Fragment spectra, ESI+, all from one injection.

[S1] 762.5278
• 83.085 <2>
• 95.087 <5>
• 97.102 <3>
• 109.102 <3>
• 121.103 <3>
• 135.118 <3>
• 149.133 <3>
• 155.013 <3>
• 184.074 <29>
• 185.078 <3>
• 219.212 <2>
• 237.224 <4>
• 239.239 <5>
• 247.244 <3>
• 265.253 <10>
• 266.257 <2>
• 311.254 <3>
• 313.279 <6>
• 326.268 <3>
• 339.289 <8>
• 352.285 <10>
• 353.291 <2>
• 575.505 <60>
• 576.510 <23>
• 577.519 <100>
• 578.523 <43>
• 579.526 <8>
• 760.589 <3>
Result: Fragments are those of a phosphatidylserine. Mass fits PS 34:1, C40H76NO10P, as [M+H]+. RT 335 s.
Annotated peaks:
- 95.087 C7H11+
- 239.239 C16H31O+
- 265.253 C18H33O+
- 339.289 C21H39O3+
- 352.285 C21H38NO3+
- 575.505 C37H67O4+
- 577.519 C37H69O4+

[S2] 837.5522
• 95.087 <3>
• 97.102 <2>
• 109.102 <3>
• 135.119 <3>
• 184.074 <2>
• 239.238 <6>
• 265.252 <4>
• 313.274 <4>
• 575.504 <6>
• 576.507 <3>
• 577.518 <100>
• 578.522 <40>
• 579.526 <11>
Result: Likely formula C43H81O13P ([M+H]+, ion C43H82O13P+). Likely class: Glycerophospholipids. (p = 0.99). RT 447 s.
Annotated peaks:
- 239.238 C16H31O+
- 313.274 C19H37O3+
- 575.504 C37H67O4+

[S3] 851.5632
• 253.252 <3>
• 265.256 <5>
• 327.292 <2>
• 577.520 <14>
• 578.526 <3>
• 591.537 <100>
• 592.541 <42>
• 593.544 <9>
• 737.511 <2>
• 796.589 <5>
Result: Likely formula C44H83O13P ([M+H]+, ion C44H84O13P+). Likely class: Glycerophospholipids. (p = 0.92). RT 507 s.
Annotated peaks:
- 265.256 C18H33O+
- 577.520 C37H69O4+
- 591.537 C38H71O4+

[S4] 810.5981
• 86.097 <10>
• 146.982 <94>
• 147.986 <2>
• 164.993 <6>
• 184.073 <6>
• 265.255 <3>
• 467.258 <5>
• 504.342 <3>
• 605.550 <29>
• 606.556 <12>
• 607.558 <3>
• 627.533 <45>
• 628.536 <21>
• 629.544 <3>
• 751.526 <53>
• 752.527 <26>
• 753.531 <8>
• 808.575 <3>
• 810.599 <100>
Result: Ion formula C44H86NNaO8P+; adduct and structure open. Likely class: Glycerophospholipids. (p = 0.94). RT 593 s.
Annotated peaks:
- 86.097 C5H12N+
- 146.982 C2H5NaO4P+
- 164.993 C2H7NaO5P+
- 467.258 C23H41NaO6P+
- 751.526 C41H77NaO8P+ loss of C3H9N
- 810.599 C44H86NNaO8P+ (precursor)

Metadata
Source given for the study: food metagenome
Mass spectrometer: maXis
Study design: Untargeted LC-MS/MS metabolomics of simple and complex foods extracted in ethanol, part of a global food survey (plate 1). Samples were run at different dilutions alongside solvent blanks and standard mixes.
Preparation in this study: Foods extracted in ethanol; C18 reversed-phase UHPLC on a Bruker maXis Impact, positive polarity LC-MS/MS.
Run details: extract: ethanol; material: food; dose: 1x dilution; method: C18 RP-UHPLC, positive mode, maXis Impact
Title: FOOD Project - Plate 1
Tags: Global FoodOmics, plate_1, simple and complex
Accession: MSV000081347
